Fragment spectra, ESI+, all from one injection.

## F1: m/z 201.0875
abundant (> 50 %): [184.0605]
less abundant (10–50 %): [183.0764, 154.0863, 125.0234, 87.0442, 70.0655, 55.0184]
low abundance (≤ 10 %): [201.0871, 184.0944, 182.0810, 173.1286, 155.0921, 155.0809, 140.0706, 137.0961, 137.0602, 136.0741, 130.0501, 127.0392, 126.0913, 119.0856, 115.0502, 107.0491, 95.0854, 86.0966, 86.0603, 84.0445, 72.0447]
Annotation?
The ion is C8H13N2O4+. Retention 0.6 min.
Assigned peaks: 55.0184 C3H3O+ (C5H10N2O3 lost); 70.0655 C4H8N+ (C4H5NO4 lost); 72.0447 C3H6NO+ (C5H7NO3 lost); 84.0445 C4H6NO+ (C4H7NO3 lost); 86.0966 C5H12N+ (C3HNO4 lost); 87.0442 C4H7O2+ (C4H6N2O2 lost); 115.0502 C4H7N2O2+ (C4H6O2 lost); 125.0234 C6H5O3+ (C2H8N2O lost); 126.0913 C7H12NO+ (CHNO3 lost); 127.0392 C6H7O3+ (C2H6N2O lost); 183.0764 C8H11N2O3+ (H2O lost); 184.0605 C8H10NO4+ (NH3 lost); 201.0871 precursor

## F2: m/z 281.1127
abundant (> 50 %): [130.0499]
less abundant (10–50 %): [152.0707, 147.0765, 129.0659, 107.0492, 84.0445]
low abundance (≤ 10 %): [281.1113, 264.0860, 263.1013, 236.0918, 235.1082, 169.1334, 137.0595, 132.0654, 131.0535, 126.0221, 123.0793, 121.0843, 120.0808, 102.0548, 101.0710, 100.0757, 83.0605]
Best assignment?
Level 3: related to the [M+H]+ ion of Phenylacetylglutamine, NC(=O)CCC(NC(=O)Cc1ccccc1)C(=O)O, with +O (+15.9949 Da). 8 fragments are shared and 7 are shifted. Likely C13H16N2O5, observed as [M+H]+. Suggests an extra oxygen (hydroxylated or oxidized form). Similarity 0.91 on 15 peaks. Retention 0.7 min.
Assigned peaks: 83.0605 C4H7N2+ (C9H10O5 lost); 84.0445 C4H6NO+ (C9H11NO4 lost); 100.0757 C5H10NO+ (C8H7NO4 lost); 101.0710 C4H9N2O+ (C9H8O4 lost); 102.0548 C4H8NO2+ (C9H9NO3 lost); 107.0492 C7H7O+ (C6H10N2O4 lost); 129.0659 C5H9N2O2+ (C8H8O3 lost); 130.0499 C5H8NO3+ (C8H9NO2 lost); 147.0765 C5H11N2O3+ (C8H6O2 lost); 152.0707 C8H10NO2+ (C5H7NO3 lost); 235.1082 C12H15N2O3+ (CH2O2 lost); 236.0918 C12H14NO4+ (CH3NO lost); 264.0860 C13H14NO5+ (NH3 lost); 281.1113 precursor

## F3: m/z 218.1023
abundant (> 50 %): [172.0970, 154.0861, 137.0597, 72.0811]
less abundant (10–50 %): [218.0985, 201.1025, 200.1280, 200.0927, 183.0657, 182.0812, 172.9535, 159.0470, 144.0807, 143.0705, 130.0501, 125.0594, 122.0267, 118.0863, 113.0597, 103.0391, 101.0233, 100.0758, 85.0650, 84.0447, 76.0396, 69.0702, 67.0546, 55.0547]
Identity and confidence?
Ion C9H16NO5+, likely [M+H]+ of C9H15NO5; structure open. Likely class: Carboxylic acids and derivatives. Retention 1.0 min.
Assigned peaks: 55.0547 C4H7+ (C5H9NO5 lost); 67.0546 C5H7+ (C4H9NO5 lost); 69.0702 C5H9+ (C4H7NO5 lost); 72.0811 C4H10N+ (C5H6O5 lost); 76.0396 C2H6NO2+ (C7H10O3 lost); 84.0447 C4H6NO+ (C5H10O4 lost); 85.0650 C5H9O+ (C4H7NO4 lost); 100.0758 C5H10NO+ (C4H6O4 lost); 101.0233 C4H5O3+ (C5H11NO2 lost); 103.0391 C4H7O3+ (C5H9NO2 lost); 113.0597 C6H9O2+ (C3H7NO3 lost); 118.0863 C5H12NO2+ (C4H4O3 lost); 125.0594 C7H9O2+ (C2H7NO3 lost); 130.0501 C5H8NO3+ (C4H8O2 lost); 137.0597 C8H9O2+ (CH7NO3 lost); 143.0705 C7H11O3+ (C2H5NO2 lost); 154.0861 C8H12NO2+ (CH2O2 + H2O lost); 172.0970 C8H14NO3+ (CH2O2 lost); 182.0812 C9H12NO3+ (2 H2O lost); 183.0657 C9H11O4+ (H2O + NH3 lost); 200.0927 C9H14NO4+ (H2O lost)
Possible structures for C9H15NO5 [M+H]+ (probability): 2-(3-carboxypropanoylamino)-3-methylbutanoic acid, CC(C)C(NC(=O)CCC(=O)O)C(=O)O (0.28); O=C(O)CCCCCC(=O)NCC(=O)O (in silico) (0.03); not listed (0.69)

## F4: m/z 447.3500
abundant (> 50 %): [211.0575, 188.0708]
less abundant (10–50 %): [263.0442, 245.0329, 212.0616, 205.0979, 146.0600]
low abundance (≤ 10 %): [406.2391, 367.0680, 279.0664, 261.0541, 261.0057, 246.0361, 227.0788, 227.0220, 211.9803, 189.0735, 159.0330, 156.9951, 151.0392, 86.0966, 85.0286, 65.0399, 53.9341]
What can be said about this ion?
Not annotated. Retention 1.2 min.

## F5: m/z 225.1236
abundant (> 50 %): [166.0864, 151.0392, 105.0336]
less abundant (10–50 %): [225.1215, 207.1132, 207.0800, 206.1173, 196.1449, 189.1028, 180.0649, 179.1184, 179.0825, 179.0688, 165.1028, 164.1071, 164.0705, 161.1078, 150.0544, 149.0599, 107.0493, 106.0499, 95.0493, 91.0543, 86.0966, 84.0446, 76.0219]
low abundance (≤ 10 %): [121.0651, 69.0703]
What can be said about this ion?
Ion C11H17N2O3+, likely [M+H]+ of C11H16N2O3; structure open. Retention 1.5 min.
Assigned peaks: 69.0703 C5H9+ (C6H8N2O3 lost); 84.0446 C4H6NO+ (C7H11NO2 lost); 86.0966 C5H12N+ (C6H5NO3 lost); 91.0543 C7H7+ (C4H10N2O3 lost); 95.0493 C6H7O+ (C5H10N2O2 lost); 105.0336 C7H5O+ (C4H12N2O2 lost); 106.0499 C3H8NO3+ (C8H9N lost); 107.0493 C7H7O+ (C4H10N2O2 lost); 121.0651 C8H9O+ (C3H8N2O2 lost); 149.0599 C9H9O2+ (C2H8N2O lost); 150.0544 C8H8NO2+ (C3H9NO lost); 151.0392 C8H7O3+ (C3H10N2 lost); 161.1078 C10H13N2+ (CH2O2 + H2O lost); 164.0705 C9H10NO2+ (C2H7NO lost); 164.1071 C10H14NO+ (CH3NO2 lost); 165.1028 C9H13N2O+ (C2H4O2 lost); 166.0864 C9H12NO2+ (C2H5NO lost); 179.0825 C9H11N2O2+ (C2H6O lost); 179.1184 C10H15N2O+ (CH2O2 lost); 180.0649 C9H10NO3+ (C2H7N lost); 189.1028 C11H13N2O+ (2 H2O lost); 207.1132 C11H15N2O2+ (H2O lost); 225.1215 precursor

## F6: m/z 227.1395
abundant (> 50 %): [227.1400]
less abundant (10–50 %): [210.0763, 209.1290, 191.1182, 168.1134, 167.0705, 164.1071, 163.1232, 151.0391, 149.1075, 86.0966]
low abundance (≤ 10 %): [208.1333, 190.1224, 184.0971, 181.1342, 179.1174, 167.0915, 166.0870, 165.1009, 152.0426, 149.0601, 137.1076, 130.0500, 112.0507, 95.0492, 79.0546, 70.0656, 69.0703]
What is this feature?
Ion C11H19N2O3+, likely [M+H]+ of C11H18N2O3; structure open. Retention 1.5 min.
Assigned peaks: 69.0703 C5H9+ (C6H10N2O3 lost); 70.0656 C4H8N+ (C7H11NO3 lost); 79.0546 C6H7+ (C5H12N2O3 lost); 86.0966 C5H12N+ (C6H7NO3 lost); 95.0492 C6H7O+ (C5H12N2O2 lost); 130.0500 C5H8NO3+ (C6H11N lost); 137.1076 C8H13N2+ (C3H6O3 lost); 149.0601 C9H9O2+ (C2H10N2O lost); 149.1075 C9H13N2+ (C2H6O3 lost); 163.1232 C10H15N2+ (CH2O2 + H2O lost); 164.1071 C10H14NO+ (CH5NO2 lost); 166.0870 C9H12NO2+ (C2H7NO lost); 167.0705 C9H11O3+ (C2H8N2 lost); 179.1174 C10H15N2O+ (CH4O2 lost); 181.1342 C10H17N2O+ (CH2O2 lost); 184.0971 C9H14NO3+ (C2H5N lost); 191.1182 C11H15N2O+ (2 H2O lost); 209.1290 C11H17N2O2+ (H2O lost); 227.1400 precursor
Possible structures for C11H18N2O3 [M+H]+ (probability): Cc1nc(C)c(CC(O)C(O)CO)nc1C (in silico) (0.12); not listed (0.88)

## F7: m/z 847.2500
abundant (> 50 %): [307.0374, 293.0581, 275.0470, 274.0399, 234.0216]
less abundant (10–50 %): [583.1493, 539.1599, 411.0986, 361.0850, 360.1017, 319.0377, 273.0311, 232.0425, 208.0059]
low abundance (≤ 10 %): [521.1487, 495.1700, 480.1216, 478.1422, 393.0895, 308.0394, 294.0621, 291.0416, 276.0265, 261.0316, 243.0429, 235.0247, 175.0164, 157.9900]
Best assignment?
Not annotated. Retention 1.6 min.

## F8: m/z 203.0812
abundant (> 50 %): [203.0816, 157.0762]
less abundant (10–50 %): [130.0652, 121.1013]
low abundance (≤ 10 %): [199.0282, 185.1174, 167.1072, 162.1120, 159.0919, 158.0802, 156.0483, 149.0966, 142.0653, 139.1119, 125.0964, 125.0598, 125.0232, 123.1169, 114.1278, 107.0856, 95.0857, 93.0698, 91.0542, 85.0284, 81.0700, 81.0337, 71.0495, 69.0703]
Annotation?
The ion is C11H11N2O2+. Retention 1.8 min.
Assigned peaks: 71.0495 C4H7O+ (C7H4N2O lost); 81.0337 C5H5O+ (C6H6N2O lost); 85.0284 C4H5O2+ (C7H6N2 lost); 91.0542 C7H7+ (C4H4N2O2 lost); 93.0698 C7H9+ (C4H2N2O2 lost); 107.0856 C8H11+ (C3N2O2 lost); 125.0598 C7H9O2+ (C4H2N2 lost); 130.0652 C9H8N+ (C2H3NO2 lost); 142.0653 C10H8N+ (CH3NO2 lost); 157.0762 C10H9N2+ (CH2O2 lost); 159.0919 C10H11N2+ (CO2 lost); 203.0816 precursor

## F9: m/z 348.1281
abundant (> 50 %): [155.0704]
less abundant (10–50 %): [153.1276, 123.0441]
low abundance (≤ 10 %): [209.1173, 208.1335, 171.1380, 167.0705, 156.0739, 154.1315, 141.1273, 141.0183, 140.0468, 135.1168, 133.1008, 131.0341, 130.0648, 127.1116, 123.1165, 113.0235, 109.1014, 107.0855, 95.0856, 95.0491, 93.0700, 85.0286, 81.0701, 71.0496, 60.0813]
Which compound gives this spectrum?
Ion C14H22NO9+, likely [M+NH4]+ of C14H18O9; structure open. Retention 1.9 min.
Assigned peaks: 85.0286 C4H5O2+; 95.0491 C6H7O+; 123.0441 C7H7O2+; 135.1168 C10H15+; 141.0183 C6H5O4+; 141.1273 C9H17O+; 153.1276 C10H17O+ (C4H5NO8 lost); 155.0704 C8H11O3+ (C6H11NO6 lost); 171.1380 C10H19O2+ (C4H3NO7 lost)

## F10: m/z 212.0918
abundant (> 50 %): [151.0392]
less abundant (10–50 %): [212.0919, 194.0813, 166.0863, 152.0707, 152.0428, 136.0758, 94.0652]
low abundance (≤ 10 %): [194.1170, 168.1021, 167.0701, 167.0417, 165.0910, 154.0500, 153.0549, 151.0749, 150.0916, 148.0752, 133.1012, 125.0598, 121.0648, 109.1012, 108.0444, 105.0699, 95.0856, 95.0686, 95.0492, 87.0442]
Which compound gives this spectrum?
Ion C10H14NO4+, likely [M+H]+ of C10H13NO4; structure open. Retention 1.9 min.
Assigned peaks: 87.0442 C4H7O2+ (C6H7NO2 lost); 94.0652 C6H8N+ (C4H6O4 lost); 95.0492 C6H7O+ (C4H7NO3 lost); 95.0856 C7H11+ (C3H3NO4 lost); 121.0648 C8H9O+ (C2H5NO3 lost); 125.0598 C7H9O2+ (C3H5NO2 lost); 136.0758 C8H10NO+ (C2H4O3 lost); 150.0916 C9H12NO+ (CH2O3 lost); 151.0392 C8H7O3+ (C2H7NO lost); 152.0707 C8H10NO2+ (C2H4O2 lost); 153.0549 C8H9O3+ (C2H5NO lost); 166.0863 C9H12NO2+ (CH2O2 lost); 194.0813 C10H12NO3+ (H2O lost); 212.0919 precursor
Possible structures for C10H13NO4 [M+H]+ (probability): 2-aminoethyl 4-hydroxy-3-methoxybenzoate, COc1cc(C(=O)OCCN)ccc1O (0.16); COc1ccc(O)c(C(=O)OCCN)c1 (in silico) (0.03); not listed (0.81)

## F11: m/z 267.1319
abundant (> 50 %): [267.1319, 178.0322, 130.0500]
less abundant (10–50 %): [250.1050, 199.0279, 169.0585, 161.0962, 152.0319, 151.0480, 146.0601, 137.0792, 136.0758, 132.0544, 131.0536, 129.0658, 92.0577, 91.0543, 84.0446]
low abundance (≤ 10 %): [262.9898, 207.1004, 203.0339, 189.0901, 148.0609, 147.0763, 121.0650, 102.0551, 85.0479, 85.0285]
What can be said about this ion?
Ion C11H20N2NaO4+, likely [M+Na]+ of C11H20N2O4; structure open. Likely class: Carboxylic acids and derivatives. Retention 2.0 min.
Assigned peaks: 84.0446 C4H6NO+ (C7H14NNaO3 lost); 85.0285 C4H5O2+ (C7H15N2NaO2 lost); 91.0543 C7H7+ (C4H13N2NaO4 lost); 102.0551 C4H8NO2+ (C7H12NNaO2 lost); 121.0650 C8H9O+ (C3H11N2NaO3 lost); 129.0658 C5H9N2O2+ (C6H11NaO2 lost); 130.0500 C5H8NO3+ (C6H12NNaO lost); 136.0758 C8H10NO+ (C3H10NNaO3 lost); 146.0601 C9H8NO+ (C2H12NNaO3 lost); 147.0763 C5H11N2O3+ (C6H9NaO lost); 148.0609 C5H10NO4+ (C6H10NNa lost); 151.0480 C5H8N2NaO2+ (C6H12O2 lost); 152.0319 C5H7NNaO3+ (C6H13NO lost); 169.0585 C5H10N2NaO3+ (C6H10O lost); 250.1050 C11H17NNaO4+ (NH3 lost); 267.1319 precursor
Possible structures for C11H20N2O4 [M+Na]+ (probability): hexanoylglutamine, CCCCCC(=O)NC(CCC(N)=O)C(=O)O (0.11); isocaproylglutamine, CC(C)CCC(=O)NC(CCC(N)=O)C(=O)O (0.05); not listed (0.84)

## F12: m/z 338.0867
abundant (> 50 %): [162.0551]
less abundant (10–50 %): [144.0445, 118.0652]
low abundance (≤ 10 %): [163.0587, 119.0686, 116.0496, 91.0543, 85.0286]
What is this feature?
The ion is C15H16NO8+. Retention 2.1 min.
Assigned peaks: 118.0652 C8H8N+; 144.0445 C9H6NO+ (C6H10O7 lost); 162.0551 C9H8NO2+ (C6H8O6 lost)

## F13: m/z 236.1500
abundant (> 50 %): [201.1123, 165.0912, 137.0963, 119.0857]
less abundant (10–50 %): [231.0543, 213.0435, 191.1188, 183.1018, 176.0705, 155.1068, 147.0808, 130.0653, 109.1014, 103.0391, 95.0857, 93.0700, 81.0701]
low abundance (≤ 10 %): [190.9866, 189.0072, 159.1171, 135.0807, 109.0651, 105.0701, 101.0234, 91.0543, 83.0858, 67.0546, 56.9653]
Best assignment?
Ion C10H22NO5+, likely [M+NH4]+ of C10H18O5; structure open. Retention 2.3 min.
Assigned peaks: 67.0546 C5H7+ (C5H15NO5 lost); 81.0701 C6H9+ (C4H13NO5 lost); 83.0858 C6H11+ (C4H11NO5 lost); 91.0543 C7H7+ (C3H15NO5 lost); 93.0700 C7H9+ (C3H13NO5 lost); 95.0857 C7H11+ (C3H11NO5 lost); 101.0234 C4H5O3+ (C6H17NO2 lost); 103.0391 C4H7O3+ (C6H15NO2 lost); 105.0701 C8H9+ (C2H13NO5 lost); 109.0651 C7H9O+ (C3H13NO4 lost); 109.1014 C8H13+ (C2H9NO5 lost); 119.0857 C9H11+ (CH11NO5 lost); 135.0807 C9H11O+ (CH11NO4 lost); 137.0963 C9H13O+ (CH9NO4 lost); 147.0808 C10H11O+ (H11NO4 lost); 155.1068 C9H15O2+ (CH7NO3 lost); 165.0912 C10H13O2+ (H9NO3 lost); 183.1018 C10H15O3+ (2 H2O + NH3 lost); 201.1123 C10H17O4+ (H2O + NH3 lost)
Possible structures for C10H18O5 [M+NH4]+ (probability): Hydroxysebacic acid, O=C(O)CCCCCCC(O)CC(=O)O (0.20); 4-hydroxydecanedioic acid, O=C(O)CCCCCC(O)CCC(=O)O (0.04); not listed (0.76)

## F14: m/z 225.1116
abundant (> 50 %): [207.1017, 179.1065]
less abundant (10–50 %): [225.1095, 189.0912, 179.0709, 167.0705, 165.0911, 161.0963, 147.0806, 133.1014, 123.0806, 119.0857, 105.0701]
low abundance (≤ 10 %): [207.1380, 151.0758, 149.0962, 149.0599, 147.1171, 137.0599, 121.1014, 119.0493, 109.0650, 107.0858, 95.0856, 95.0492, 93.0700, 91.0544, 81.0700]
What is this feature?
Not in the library, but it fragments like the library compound (CC(C(=O)O)=C1CCC2(C)CCC(O)C(C)C2C1=O) offset by -42.0470 = -C3H6. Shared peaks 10, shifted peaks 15. That gives C12H16O4 ([M+H]+). Treat the relationship as a lead only. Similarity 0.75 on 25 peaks. Retention 2.3 min.
Assigned peaks: 81.0700 C6H9+ (C6H8O4 lost); 91.0544 C7H7+ (C5H10O4 lost); 93.0700 C7H9+ (C5H8O4 lost); 95.0492 C6H7O+ (C6H10O3 lost); 95.0856 C7H11+ (C5H6O4 lost); 105.0701 C8H9+ (C4H8O4 lost); 107.0858 C8H11+ (C4H6O4 lost); 109.0650 C7H9O+ (C5H8O3 lost); 119.0493 C8H7O+ (C4H10O3 lost); 119.0857 C9H11+ (C3H6O4 lost); 121.1014 C9H13+ (C3H4O4 lost); 123.0806 C8H11O+ (C4H6O3 lost); 133.1014 C10H13+ (C2H4O4 lost); 147.0806 C10H11O+ (C2H6O3 lost); 147.1171 C11H15+ (CH2O4 lost); 149.0962 C10H13O+ (C2H4O3 lost); 161.0963 C11H13O+ (CH2O2 + H2O lost); 165.0911 C10H13O2+ (C2H4O2 lost); 179.1065 C11H15O2+ (CH2O2 lost); 189.0912 C12H13O2+ (2 H2O lost); 207.1017 C12H15O3+ (H2O lost)

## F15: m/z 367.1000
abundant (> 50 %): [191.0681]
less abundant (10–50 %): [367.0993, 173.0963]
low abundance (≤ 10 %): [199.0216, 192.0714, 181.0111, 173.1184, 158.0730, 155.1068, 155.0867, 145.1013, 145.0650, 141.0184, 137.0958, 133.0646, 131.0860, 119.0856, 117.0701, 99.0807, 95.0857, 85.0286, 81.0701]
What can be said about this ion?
Ion C15H20NaO9+, likely [M+Na]+ of C15H20O9; structure open. Retention 2.4 min.
Assigned peaks: 145.1013 C11H13+; 155.1068 C9H15O2+; 173.0963 C12H13O+ (C3H7NaO8 lost); 191.0681 C9H12NaO3+ (C6H8O6 lost); 199.0216 C6H8NaO6+ (C9H12O3 lost); 367.0993 precursor

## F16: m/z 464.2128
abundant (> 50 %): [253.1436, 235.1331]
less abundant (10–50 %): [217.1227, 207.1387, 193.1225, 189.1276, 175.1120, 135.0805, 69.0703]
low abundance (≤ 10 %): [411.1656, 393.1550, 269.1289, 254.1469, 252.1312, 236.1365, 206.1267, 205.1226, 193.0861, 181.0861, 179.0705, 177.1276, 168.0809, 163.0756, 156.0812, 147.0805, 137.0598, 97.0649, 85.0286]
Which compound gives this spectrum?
Formula C20H30O11 ([M+NH4]+), rings plus double bonds: 6. No structure assigned. Retention 2.5 min.
Assigned peaks: 69.0703 C5H9+; 97.0649 C6H9O+; 135.0805 C9H11O+; 137.0598 C8H9O2+; 147.0805 C10H11O+; 156.0812 C11H10N+; 163.0756 C10H11O2+; 168.0809 C12H10N+; 175.1120 C12H15O+; 181.0861 C10H13O3+; 189.1276 C13H17O+; 193.0861 C11H13O3+; 193.1225 C12H17O2+; 205.1226 C13H17O2+; 207.1387 C13H19O2+; 217.1227 C14H17O2+; 235.1331 C14H19O3+; 253.1436 C14H21O4+; 393.1550 C20H25O8+ (H9NO3 lost); 411.1656 C20H27O9+ (2 H2O + NH3 lost)

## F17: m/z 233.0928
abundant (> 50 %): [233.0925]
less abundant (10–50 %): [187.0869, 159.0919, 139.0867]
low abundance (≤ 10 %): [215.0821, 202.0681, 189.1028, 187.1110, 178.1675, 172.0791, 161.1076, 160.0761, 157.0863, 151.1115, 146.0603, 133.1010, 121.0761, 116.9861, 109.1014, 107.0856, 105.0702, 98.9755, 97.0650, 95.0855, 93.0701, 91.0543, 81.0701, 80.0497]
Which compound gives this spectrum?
Ion C12H13N2O3+, likely [M+H]+ of C12H12N2O3; structure open. Likely class: Furans. Retention 2.5 min.
Assigned peaks: 80.0497 C5H6N+ (C7H7NO3 lost); 81.0701 C6H9+ (C6H4N2O3 lost); 91.0543 C7H7+ (C5H6N2O3 lost); 93.0701 C7H9+ (C5H4N2O3 lost); 97.0650 C6H9O+ (C6H4N2O2 lost); 105.0702 C8H9+ (C4H4N2O3 lost); 107.0856 C8H11+ (C4H2N2O3 lost); 121.0761 C7H9N2+ (C5H4O3 lost); 133.1010 C10H13+ (C2N2O3 lost); 146.0603 C9H8NO+ (C3H5NO2 lost); 159.0919 C10H11N2+ (C2H2O3 lost); 160.0761 C10H10NO+ (C2H3NO2 lost); 161.1076 C10H13N2+ (C2O3 lost); 187.0869 C11H11N2O+ (CH2O2 lost); 189.1028 C11H13N2O+ (CO2 lost); 215.0821 C12H11N2O2+ (H2O lost); 233.0925 precursor

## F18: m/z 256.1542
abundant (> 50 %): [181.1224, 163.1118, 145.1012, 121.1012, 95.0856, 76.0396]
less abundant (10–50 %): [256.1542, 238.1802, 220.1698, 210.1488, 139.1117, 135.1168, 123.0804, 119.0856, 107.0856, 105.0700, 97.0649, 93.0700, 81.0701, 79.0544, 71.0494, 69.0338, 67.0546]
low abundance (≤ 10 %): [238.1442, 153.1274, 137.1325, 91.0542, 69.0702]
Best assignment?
The ion is C13H22NO4+. Likely class: Carboxylic acids and derivatives. Retention 2.7 min.
Assigned peaks: 67.0546 C5H7+ (C8H15NO4 lost); 69.0338 C4H5O+ (C9H17NO3 lost); 69.0702 C5H9+ (C8H13NO4 lost); 71.0494 C4H7O+ (C9H15NO3 lost); 76.0396 C2H6NO2+ (C11H16O2 lost); 79.0544 C6H7+ (C7H15NO4 lost); 81.0701 C6H9+ (C7H13NO4 lost); 91.0542 C7H7+ (C6H15NO4 lost); 93.0700 C7H9+ (C6H13NO4 lost); 95.0856 C7H11+ (C6H11NO4 lost); 97.0649 C6H9O+ (C7H13NO3 lost); 105.0700 C8H9+ (C5H13NO4 lost); 107.0856 C8H11+ (C5H11NO4 lost); 119.0856 C9H11+ (C4H11NO4 lost); 121.1012 C9H13+ (C4H9NO4 lost); 123.0804 C8H11O+ (C5H11NO3 lost); 135.1168 C10H15+ (C3H7NO4 lost); 137.1325 C10H17+ (C3H5NO4 lost); 139.1117 C9H15O+ (C4H7NO3 lost); 145.1012 C11H13+ (C2H9NO4 lost); 153.1274 C10H17O+ (C3H5NO3 lost); 163.1118 C11H15O+ (C2H7NO3 lost); 181.1224 C11H17O2+ (C2H5NO2 lost); 210.1488 C12H20NO2+ (CH2O2 lost); 238.1442 C13H20NO3+ (H2O lost); 256.1542 precursor

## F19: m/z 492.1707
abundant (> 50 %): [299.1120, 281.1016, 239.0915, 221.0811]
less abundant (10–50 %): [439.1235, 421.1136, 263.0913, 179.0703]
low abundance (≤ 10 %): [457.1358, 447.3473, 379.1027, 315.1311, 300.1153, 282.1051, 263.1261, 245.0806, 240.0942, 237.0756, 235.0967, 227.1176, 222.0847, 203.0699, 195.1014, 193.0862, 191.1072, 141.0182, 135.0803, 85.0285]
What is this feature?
Ion C20H30NO13+, likely [M+NH4]+ of C20H26O13; structure open. Retention 2.7 min.
Assigned peaks: 85.0285 C4H5O2+; 141.0182 C6H5O4+; 179.0703 C10H11O3+; 195.1014 C11H15O3+; 221.0811 C12H13O4+; 235.0967 C13H15O4+; 239.0915 C12H15O5+; 263.0913 C14H15O5+; 281.1016 C14H17O6+; 299.1120 C14H19O7+ (C6H11NO6 lost); 421.1136 C20H21O10+ (H9NO3 lost); 439.1235 C20H23O11+ (2 H2O + NH3 lost)

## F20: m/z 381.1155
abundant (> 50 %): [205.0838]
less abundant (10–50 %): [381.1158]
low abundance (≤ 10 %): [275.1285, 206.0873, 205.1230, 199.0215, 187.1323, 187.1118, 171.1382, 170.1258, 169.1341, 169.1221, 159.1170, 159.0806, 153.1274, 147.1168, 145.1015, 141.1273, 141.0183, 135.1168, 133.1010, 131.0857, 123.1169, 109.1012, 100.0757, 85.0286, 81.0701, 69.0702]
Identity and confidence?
Ion C16H22NaO9+, likely [M+Na]+ of C16H22O9; structure open. Retention 2.8 min.
Assigned peaks: 85.0286 C4H5O2+; 109.1012 C8H13+; 141.1273 C9H17O+; 153.1274 C10H17O+; 159.1170 C12H15+; 169.1221 C10H17O2+; 171.1382 C10H19O2+; 187.1118 C13H15O+ (C3H7NaO8 lost); 199.0215 C6H8NaO6+ (C10H14O3 lost); 205.0838 C10H14NaO3+ (C6H8O6 lost); 381.1158 precursor

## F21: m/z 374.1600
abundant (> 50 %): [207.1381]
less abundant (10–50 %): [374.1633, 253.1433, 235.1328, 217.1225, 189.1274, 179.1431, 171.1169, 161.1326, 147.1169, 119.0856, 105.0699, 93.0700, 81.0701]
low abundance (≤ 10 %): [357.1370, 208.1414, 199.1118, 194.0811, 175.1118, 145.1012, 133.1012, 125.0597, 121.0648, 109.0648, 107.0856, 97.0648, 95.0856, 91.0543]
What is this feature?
Ion formula probably C20H24NO6+. This ion alone may not settle the call. Retention 2.8 min.
Assigned peaks: 81.0701 C6H9+; 91.0543 C7H7+; 93.0700 C7H9+; 95.0856 C7H11+; 97.0648 C6H9O+; 105.0699 C8H9+; 107.0856 C8H11+; 109.0648 C7H9O+; 119.0856 C9H11+; 121.0648 C8H9O+; 125.0597 C7H9O2+; 133.1012 C10H13+; 145.1012 C11H13+; 147.1169 C11H15+; 161.1326 C12H17+; 171.1169 C13H15+; 175.1118 C12H15O+ (C8H9NO5 lost); 179.1431 C12H19O+ (C8H5NO5 lost); 189.1274 C13H17O+ (C7H7NO5 lost); 194.0811 C10H12NO3+ (C10H12O3 lost); 199.1118 C14H15O+ (C6H9NO5 lost); 207.1381 C13H19O2+ (C7H5NO4 lost); 217.1225 C14H17O2+ (C6H7NO4 lost); 235.1328 C14H19O3+ (C6H5NO3 lost); 253.1433 C14H21O4+ (C6H3NO2 lost); 374.1633 precursor

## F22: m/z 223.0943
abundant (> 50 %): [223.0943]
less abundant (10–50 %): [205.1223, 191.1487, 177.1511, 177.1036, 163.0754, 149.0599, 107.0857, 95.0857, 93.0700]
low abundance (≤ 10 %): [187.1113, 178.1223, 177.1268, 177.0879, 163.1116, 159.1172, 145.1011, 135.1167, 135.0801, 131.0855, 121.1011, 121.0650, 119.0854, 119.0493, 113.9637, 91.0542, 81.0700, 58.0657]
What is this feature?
The ion is C10H16NaO4+. This ion alone may not settle the call. Retention 3.0 min.
Assigned peaks: 81.0700 C6H9+ (C4H7NaO4 lost); 91.0542 C7H7+ (C3H9NaO4 lost); 93.0700 C7H9+ (C3H7NaO4 lost); 95.0857 C7H11+ (C3H5NaO4 lost); 107.0857 C8H11+ (C2H5NaO4 lost); 119.0493 C8H7O+ (C2H9NaO3 lost); 119.0854 C9H11+ (CH5NaO4 lost); 121.0650 C8H9O+ (C2H7NaO3 lost); 121.1011 C9H13+ (CH3NaO4 lost); 131.0855 C10H11+ (H5NaO4 lost); 135.0801 C9H11O+ (CH5NaO3 lost); 149.0599 C9H9O2+ (CH7NaO2 lost); 163.0754 C10H11O2+ (H5NaO2 lost); 177.0879 C9H14NaO2+ (CH2O2 lost); 223.0943 precursor

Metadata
Organism: Homo sapiens
Acquired on: Q Exactive
Preparation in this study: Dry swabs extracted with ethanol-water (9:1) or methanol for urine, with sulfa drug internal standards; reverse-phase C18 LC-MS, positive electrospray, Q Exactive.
Material: urine
Extract: methanol
Method: C18 positive ESI, Q Exactive
Clinical group: healthy
Dataset: Amerindians UrbanizationGradient
